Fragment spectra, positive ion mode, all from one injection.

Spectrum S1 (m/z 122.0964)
Big peaks (over 33%):
122.096 [precursor]
Small peaks (up to 8%):
80.050 [C5H6N+ loss of C3H6] 62.929 81.070 [C6H9+ loss of C2H3N] 95.085 [C7H11+ loss of HCN] 79.054 [C6H7+ loss of C2H5N] 93.070 [C7H9+ loss of CH3N] 67.055 [C5H7+ loss of C3H5N] 105.070 [C8H9+ loss of NH3] 95.049 96.044 94.073 83.992 107.085 95.060
Call: Ion formula C8H12N+; adduct and structure open. Elutes at 83 s.

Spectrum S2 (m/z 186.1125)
Big peaks (over 33%):
86.097 [C5H12N+]
Mid-size peaks (8 to 33%):
72.081 [C4H10N+] 55.935
Small peaks (up to 8%):
163.940 105.935 158.117 [C8H16NO2+ loss of CO] 153.055 170.117 181.951 123.945 135.945 149.940 90.948 87.100 137.059 125.961 83.049
Call: Ion formula C9H16NO3+; adduct and structure open. Elutes at 119 s.

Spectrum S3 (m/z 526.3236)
Big peaks (over 33%):
70.065 [C4H8N+] 86.096 [C5H12N+] 116.070 [C5H10NO2+] 197.128 [C10H17N2O2+] 183.149 [C10H19N2O+] 217.119 [C9H17N2O4+]
Mid-size peaks (8 to 33%):
169.133 [C9H17N2O+] 211.144 [C11H19N2O2+] 411.260 [C20H35N4O5+] 312.191 [C15H26N3O4+] 393.251 215.139 [C10H19N2O3+] 526.328 [precursor] 72.081 [C4H10N+] 244.130 [C10H18N3O4+] 294.180 310.212 [C16H28N3O3+] 91.868
Call: C25H44N5O7+; most likely C25H43N5O7 as [M+H]+. No structure assigned. Class: Polypeptides. Elutes at 152 s.

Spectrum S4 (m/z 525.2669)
Big peaks (over 33%):
244.129 [C10H18N3O4+] 70.065 [C4H8N+] 147.076 [C5H11N2O3+]
Mid-size peaks (8 to 33%):
86.097 [C5H12N+] 227.103 [C10H15N2O4+] 130.050 [C5H8NO3+]
Small peaks (up to 8%):
245.132 115.087 [C5H11N2O+] 226.119
Call: Ion formula C23H37N6O8+; adduct and structure open. Class: Polypeptides. Elutes at 145 s.

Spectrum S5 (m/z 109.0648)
Big peaks (over 33%):
81.070 [C6H9+ loss of CO] 79.054 [C6H7+ loss of CH2O]
Mid-size peaks (8 to 33%):
109.065 [precursor] 67.055 [C5H7+ loss of C2H2O]
Small peaks (up to 8%):
82.073 53.039
Call: Ion formula C7H9O+; adduct and structure open. Elutes at 144 s.

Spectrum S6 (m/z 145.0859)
Big peaks (over 33%):
71.049 [C4H7O+ loss of C3H6O2] 57.034 [C3H5O+ loss of C4H8O2] 89.060 [C4H9O2+ loss of C3H4O] 145.086 [precursor]
Small peaks (up to 8%):
72.053
Call: Ion formula C7H13O3+; adduct and structure open. Elutes at 80 s.
Candidates, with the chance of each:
  0.30 1-butyrylglycerol, CCCC(=O)OCC(O)CO as [M+H-H2O]+
  0.05 [(2R)-oxiran-2-yl]methyl butanoate, CCCC(=O)OCC1CO1 as [M+H]+
  0.65 other

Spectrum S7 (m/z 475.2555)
Big peaks (over 33%):
70.065 [C4H8N+] 136.076 [C8H10NO+] 233.129 [C13H17N2O2+] 197.129 [C10H17N2O2+] 169.134 [C9H17N2O+] 116.071 [C5H10NO2+]
Mid-size peaks (8 to 33%):
261.124 [C14H17N2O3+] 279.134 [C14H19N2O4+] 72.081 [C4H10N+] 475.258 [precursor] 360.192 [C19H26N3O4+] 376.186 [C19H26N3O5+ loss of C5H9NO]
Small peaks (up to 8%):
98.060 [C5H8NO+] 126.055 [C6H8NO2+]
Call: C24H35N4O6+; most likely C24H34N4O6 as [M+H]+. No structure assigned. Elutes at 147 s.
Candidates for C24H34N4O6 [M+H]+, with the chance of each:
  0.19 CC(C)C(N)C(=O)N1CCCC1C(=O)NC(Cc1ccc(O)cc1)C(=O)N1CCCC1C(=O)O (in silico)
  0.81 other

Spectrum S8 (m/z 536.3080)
Big peaks (over 33%):
129.102 [C6H13N2O+] 84.081 [C5H10N+]
Mid-size peaks (8 to 33%):
86.096 [C5H12N+] 294.182 [C15H24N3O3+] 70.065 [C4H8N+] 215.139 [C10H19N2O3+]
Small peaks (up to 8%):
219.098 [C8H15N2O5+] 52.049 87.094
Call: C26H42N5O7+; most likely C26H41N5O7 as [M+H]+. No structure assigned. Elutes at 119 s.
Candidates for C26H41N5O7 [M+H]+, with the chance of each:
  0.20 CCC(C)C(N)C(=O)NC(CCC(=O)O)C(=O)NC(CCCCN)C(=O)NC(Cc1ccccc1)C(=O)O (in silico)
  0.80 other

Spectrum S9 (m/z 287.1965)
Big peaks (over 33%):
128.107 [C7H14NO+]
Mid-size peaks (8 to 33%):
227.118 269.129
Small peaks (up to 8%):
110.097 [C7H12N+] 228.102 287.198 [precursor] 129.110
Call: C14H27N2O4+; most likely C14H26N2O4 as [M+H]+. No structure assigned. Class: Carboxylic acids and derivatives. Elutes at 126 s.

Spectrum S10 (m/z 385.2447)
Big peaks (over 33%):
173.092 [C7H13N2O3+] 116.071 [C5H10NO2+]
Mid-size peaks (8 to 33%):
86.096 [C5H12N+] 185.165 [C10H21N2O+] 72.081 [C4H10N+] 70.065 [C4H8N+] 213.160 [C11H21N2O2+]
Small peaks (up to 8%):
127.087 [C6H11N2O+] 174.096 286.175 84.919
Call: C18H33N4O5+; most likely C18H32N4O5 as [M+H]+. No structure assigned. Class: Polypeptides. Elutes at 129 s.

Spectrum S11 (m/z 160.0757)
Big peaks (over 33%):
118.065 [C8H8N+ loss of C2H2O] 132.081 [C9H10N+ loss of CO] 160.076 [precursor]
Small peaks (up to 8%):
131.073 119.069 117.057 130.065 [C9H8N+ indolylmethyl (quinolinium)]
Call: Putatively Indole-3-acetaldehyde (C10H9NO, [M+H]+): O=CCc1c[nH]c2ccccc12. (Organoheterocyclic compounds / Indoles and derivatives). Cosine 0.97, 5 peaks. Elutes at 98 s.

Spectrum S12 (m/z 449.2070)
Big peaks (over 33%):
70.065 [C4H8N+]
Mid-size peaks (8 to 33%):
171.112 [C8H15N2O2+] 251.107 190.053 [C7H12NO3S+] 181.097 [C9H13N2O2+] 199.108 [C9H15N2O3+] 150.058 [C5H12NO2S+] 175.108 [C7H15N2O3+] 282.145 [C13H20N3O4+] 316.133 [C13H22N3O4S+] 203.104 [C8H15N2O4+]
Small peaks (up to 8%):
413.186 [C18H29N4O5S+ loss of 2 H2O] 449.207 [precursor] 130.087 [C6H12NO2+] 136.077 [C8H10NO+] 84.045 [C4H6NO+] 234.861 313.738
Call: C18H33N4O7S+; most likely C18H32N4O7S as [M+H]+. No structure assigned. Class: Polypeptides. Elutes at 141 s.
Candidates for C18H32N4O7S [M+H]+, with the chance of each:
  0.13 CSCCC(NC(=O)C(NC(=O)C(NC(=O)C1CCCN1)C(C)O)C(C)O)C(=O)O (in silico)
  0.87 other

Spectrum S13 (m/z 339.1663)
Big peaks (over 33%):
180.077 [C8H10N3O2+] 208.072 [C9H10N3O3+] 110.072 [C5H8N3+]
Mid-size peaks (8 to 33%):
339.167 [precursor] 226.082 [C9H12N3O4+] 86.097 [C5H12N+]
Small peaks (up to 8%):
328.106 147.946 209.962 75.085
Call: C15H23N4O5+; most likely C15H22N4O5 as [M+H]+. No structure assigned. Class: Carboxylic acids and derivatives. Elutes at 120 s.

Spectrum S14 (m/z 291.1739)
Big peaks (over 33%):
132.084 [C6H14NS+] 84.081 [C5H10N+]
Mid-size peaks (8 to 33%):
291.174 [precursor]
Small peaks (up to 8%):
91.868 61.011
Call: C13H27N2O3S+; most likely C13H26N2O3S as [M+H]+. No structure assigned. Class: Carboxylic acids and derivatives. Elutes at 131 s.

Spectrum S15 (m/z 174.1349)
Big peaks (over 33%):
70.065 [C4H8N+] 174.135 [precursor] 157.109 [C6H13N4O+ loss of NH3] 115.087 [C5H11N2O+ loss of CH5N3] 148.977 60.056
Mid-size peaks (8 to 33%):
114.103 [C5H12N3+ loss of CH4N2O] 112.087 [C5H10N3+ loss of CH6N2O] 151.937 156.102 74.024 98.060 140.082 130.966 150.973 89.940 97.076 [C5H9N2+ loss of CH7N3O]
Small peaks (up to 8%):
133.926
Call: C6H16N5O+; most likely C6H15N5O as [M+H]+. No structure assigned. Elutes at 123 s.
Candidates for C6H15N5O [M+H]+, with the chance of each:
  0.44 2-amino-5-carbamimidamidopentanimidic acid, N=C(N)NCCCC(N)C(N)=O
  0.56 other

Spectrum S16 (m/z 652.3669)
Big peaks (over 33%):
70.065 [C4H8N+] 314.171 [C14H24N3O5+] 217.118 [C9H17N2O4+]
Mid-size peaks (8 to 33%):
208.108 [C10H14N3O2+] 86.096 [C5H12N+] 276.171 [C15H22N3O2+] 322.177 339.202 [C15H31O8+] 226.118 [C10H16N3O3+]
Small peaks (up to 8%):
211.145 [C11H19N2O2+] 181.097 [C9H13N2O2+] 180.113 [C9H14N3O+] 126.055 [C6H8NO2+] 195.113 [C10H15N2O2+] 183.149 [C10H19N2O+] 314.206 207.101 [C12H15O3+] 209.093
Call: C30H50N7O9+; most likely C30H49N7O9 as [M+H]+. No structure assigned. Elutes at 138 s.

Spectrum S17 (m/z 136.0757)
Big peaks (over 33%):
136.076 [precursor] 119.049 [C8H7O+ loss of NH3] 91.054 [C7H7+ loss of CH3NO] 93.070 [C7H9+ loss of HNCO] 55.935 90.948
Mid-size peaks (8 to 33%):
72.937 107.950 125.961 126.955 108.081 [C7H10N+ loss of CO] 53.940 89.940 93.057 109.065 [C7H9O+ loss of HCN] 67.055 [C5H7+ loss of C3H3NO] 118.065 [C8H8N+ loss of H2O] 108.958
Call: Ion formula C8H10NO+; adduct and structure open. Elutes at 89 s.

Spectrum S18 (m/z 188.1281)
Big peaks (over 33%):
188.129 [precursor]
Mid-size peaks (8 to 33%):
107.085 [C8H11+ loss of CH7NO3] 86.060 [C4H8NO+] 170.118 [C9H16NO2+ loss of H2O] 117.055 [C5H9O3+ loss of C4H9N] 69.034 [C4H5O+] 79.054 [C6H7+] 124.112 [C8H14N+ loss of CH2O2 + H2O] 82.065 [C5H8N+]
Small peaks (up to 8%):
57.034 [C3H5O+] 114.055 [C5H8NO2+ loss of C4H10O] 58.066 [C3H8N+] 164.948 109.065 [C7H9O+ loss of C2H9NO2] 81.070 [C6H9+] 95.086 [C7H11+ loss of C2H7NO3] 109.872
Call: Ion formula C9H18NO3+; adduct and structure open. Elutes at 112 s.

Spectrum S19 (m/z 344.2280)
Big peaks (over 33%):
89.060 [C4H9O2+] 133.086 [C6H13O3+] 114.091
Mid-size peaks (8 to 33%):
327.199 326.244 244.202 177.112 [C8H17O4+] 227.175
Small peaks (up to 8%):
131.118
Call: Ion formula C14H34NO8+; adduct and structure open. Class: Organooxygen compounds. Elutes at 135 s.

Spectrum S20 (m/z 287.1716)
Big peaks (over 33%):
287.171 [precursor] 70.065 [C4H8N+]
Mid-size peaks (8 to 33%):
112.087 [C5H10N3+] 228.123 [C11H18NO4+ loss of CH5N3] 116.070 [C5H10NO2+] 227.139 [C11H19N2O3+ loss of CH4N2O] 174.087 85.065 [C5H9O+] 175.119 [C6H15N4O2+]
Small peaks (up to 8%):
158.092 [C6H12N3O2+] 184.133 [C10H18NO2+] 115.087 [C5H11N2O+] 72.081 [C4H10N+] 57.070 181.133 [C10H17N2O+] 182.118 [C10H16NO2+] 128.082 [C5H10N3O+] 91.867
Call: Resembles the [M+H]+ spectrum of Arg-C6:0 (CCCCCC(=O)NC(CCCN=C(N)N)C(=O)O, m/z 273.1921); the precursor differs by +O -H2. Likely C12H22N4O4, observed as [M+H]+. Treat the relationship as a lead only. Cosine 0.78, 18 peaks. Elutes at 140 s.

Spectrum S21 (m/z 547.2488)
Big peaks (over 33%):
547.249 [precursor] 419.191 [C18H28N4NaO6+] 322.137 [C13H21N3NaO5+]
Mid-size peaks (8 to 33%):
502.227 [C22H33N5NaO7+ loss of CH3NO] 266.111 [C10H17N3NaO4+] 276.132 [C12H19N3NaO3+] 304.127 [C13H19N3NaO4+] 70.065 [C4H8N+] 530.223 [C23H33N5NaO8+ loss of NH3]
Small peaks (up to 8%):
138.053 [C5H9NNaO2+] 209.053 169.059 [C5H10N2NaO3+] 190.058 [C7H9N3NaO2+] 401.181 [C18H26N4NaO5+] 151.048 [C5H8N2NaO2+] 420.194 357.190 [C17H26N4NaO3+] 191.043 [C7H8N2NaO3+]
Call: C23H36N6NaO8+; most likely C23H36N6O8 as [M+Na]+. No structure assigned. Class: Polypeptides. Elutes at 145 s.
Candidates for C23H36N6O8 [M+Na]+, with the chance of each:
  0.08 CCC(C)C(NC(=O)CNC(=O)C1CCC(=O)N1)C(=O)N1CCCC1C(=O)NC(CCC(N)=O)C(=O)O (in silico)
  0.03 CC(C)CC(NC(=O)CNC(=O)C1CCC(=O)N1)C(=O)N1CCCC1C(=O)NC(CCC(N)=O)C(=O)O (in silico)
  0.89 other

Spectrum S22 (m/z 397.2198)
Big peaks (over 33%):
397.220 [precursor]
Mid-size peaks (8 to 33%):
320.160 [C16H22N3O4+ loss of CH7N3O] 274.155 [C15H20N3O2+] 302.150 [C16H20N3O3+ loss of CH9N3O2] 338.171 [C16H24N3O5+ loss of CH5N3] 362.182 [C17H24N5O4+ loss of H2O + NH3] 286.151 [C11H20N5O4+]
Small peaks (up to 8%):
209.092 [C10H13N2O3+] 379.209 [C17H27N6O4+ loss of H2O] 250.118 [C12H16N3O3+] 316.180 70.065 [C4H8N+] 227.103 [C10H15N2O4+] 181.097 [C9H13N2O2+] 380.195 268.140 [C11H18N5O3+] 84.081 [C5H10N+] 115.087 [C5H11N2O+]
Call: Tentative composition C17H29N6O5+. Elutes at 128 s.

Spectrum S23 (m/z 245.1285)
Big peaks (over 33%):
227.118 [C14H15N2O+ loss of H2O]
Mid-size peaks (8 to 33%):
245.129 [precursor] 199.123 [C13H15N2+ loss of CH2O2] 85.028 [C4H5O2+] 181.097 [C9H13N2O2+ loss of C5H4] 70.066 [C4H8N+]
Small peaks (up to 8%):
90.952 175.131 60.081 [C3H10N+]
Call: Ion formula C14H17N2O2+; adduct and structure open. Class: Indoles and derivatives. Elutes at 112 s.
Candidates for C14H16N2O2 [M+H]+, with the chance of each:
  0.15 O=CCCC(=O)NCCc1c[nH]c2ccccc12 (in silico)
  0.03 5-hydroxy-1-[2-(1H-indol-3-yl)ethyl]pyrrolidin-2-one, O=C1CCC(O)N1CCc1c[nH]c2ccccc12
  0.82 other

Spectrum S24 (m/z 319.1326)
Big peaks (over 33%):
116.071 [C5H10NO2+]
Mid-size peaks (8 to 33%):
104.053 [C4H10NS+] 176.074 [C7H14NO2S+] 128.071 [C6H10NO2+] 70.065 [C4H8N+]
Small peaks (up to 8%):
61.011 [C2H5S+] 56.050 [C3H6N+] 117.074
Call: C13H23N2O5S+; most likely C13H22N2O5S as [M+H]+. No structure assigned. Class: Carboxylic acids and derivatives. Elutes at 155 s.
Candidates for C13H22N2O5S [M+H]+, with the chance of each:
  0.18 CSCCC(NC(=O)C(C)O)C(=O)N1CCCC1C(=O)O (in silico)
  0.82 other

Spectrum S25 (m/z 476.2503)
Big peaks (over 33%):
129.102 [C6H13N2O+] 120.081 [C8H10N+] 240.134 [C11H18N3O3+]
Mid-size peaks (8 to 33%):
84.081 [C5H10N+] 222.124 [C11H16N3O2+] 237.124 [C12H17N2O3+] 476.252 [precursor] 387.204 369.193 [C20H25N4O3+]
Small peaks (up to 8%):
241.135 195.112 [C10H15N2O2+] 139.087 304.165 84.045 359.208 231.149
Call: Ion formula C23H34N5O6+; adduct and structure open. Class: Polypeptides. Elutes at 122 s.

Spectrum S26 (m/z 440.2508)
Big peaks (over 33%):
244.129 [C10H18N3O4+] 70.065 [C4H8N+]
Mid-size peaks (8 to 33%):
147.076 [C5H11N2O3+] 169.133 [C9H17N2O+]
Small peaks (up to 8%):
227.102 [C10H15N2O4+] 130.050 [C5H8NO3+] 86.097 [C5H12N+] 116.071 [C5H10NO2+] 212.103
Call: C20H34N5O6+; most likely C20H33N5O6 as [M+H]+. No structure assigned. Elutes at 150 s.
Candidates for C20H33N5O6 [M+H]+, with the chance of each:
  0.22 CC(C)C(NC(=O)C1CCCN1)C(=O)N1CCCC1C(=O)NC(CCC(N)=O)C(=O)O (in silico)
  0.78 other

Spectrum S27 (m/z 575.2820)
Big peaks (over 33%):
70.065 [C4H8N+] 217.134 [C13H17N2O+]
Mid-size peaks (8 to 33%):
120.080 [C8H10N+] 226.119 [C10H16N3O3+] 245.128 [C12H15N5O+•] 428.212 331.160
Small peaks (up to 8%):
406.210 465.184 58.937
Call: C27H39N6O8+; most likely C27H38N6O8 as [M+H]+. No structure assigned. Elutes at 87 s.
Candidates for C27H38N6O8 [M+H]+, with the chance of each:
  0.54 NC(=O)CCC(NC(=O)C1CCCN1C(=O)C1CCCN1C(=O)C(N)Cc1ccccc1)C(=O)NC(CO)C(=O)O
  0.46 other

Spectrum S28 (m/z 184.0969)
Big peaks (over 33%):
109.065 [C7H9O+ loss of C2H5NO2]
Mid-size peaks (8 to 33%):
81.070 [C6H9+] 86.096 [C5H12N+ loss of C4H2O3] 69.070 [C5H9+]
Small peaks (up to 8%):
110.068 123.081 79.054 70.066
Call: Ion formula C9H14NO3+; adduct and structure open. Class: Carboxylic acids and derivatives. Elutes at 143 s.
Candidates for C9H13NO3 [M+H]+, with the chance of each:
  0.09 3,4,5,6-Tetrahydrohippurate, O=C(O)CNC(=O)C1=CCCCC1
  0.05 O=C(O)CNC(=O)C=C1CCCC1 (in silico)
  0.86 other

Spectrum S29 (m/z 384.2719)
Big peaks (over 33%):
384.272 [precursor] 70.065 [C4H8N+] 183.149 [C10H19N2O+]
Mid-size peaks (8 to 33%):
229.155 [C11H21N2O3+] 155.081 [C7H11N2O2+] 115.087 [C5H11N2O+] 211.144 [C11H19N2O2+] 86.096 [C5H12N+] 127.086 [C6H11N2O+] 367.246 [C17H31N6O3+ loss of NH3] 286.176 112.087 [C5H10N3+]
Small peaks (up to 8%):
174.135 [C6H16N5O+] 157.109 [C6H13N4O+] 230.158 91.867 270.192 [C12H24N5O2+] 71.069
Call: C17H34N7O3+; most likely C17H33N7O3 as [M+H]+. No structure assigned. Class: Polypeptides. Elutes at 122 s.
Candidates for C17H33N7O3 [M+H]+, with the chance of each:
  0.10 CCC(C)C(NC(=O)C1CCCN1)C(=O)NC(CCCNC(=N)N)C(N)=O (in silico)
  0.03 CC(C)CC(NC(=O)C1CCCN1)C(=O)NC(CCCNC(=N)N)C(N)=O (in silico)
  0.87 other

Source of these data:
Source: Pseudomonas psychrophila
Instrument: Q Exactive
Preparation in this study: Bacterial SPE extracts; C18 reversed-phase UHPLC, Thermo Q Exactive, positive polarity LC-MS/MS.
Dose: 3 mM
Treatment: 3 mM iron added
Method: C18 RP, positive, Q Exactive
Dataset: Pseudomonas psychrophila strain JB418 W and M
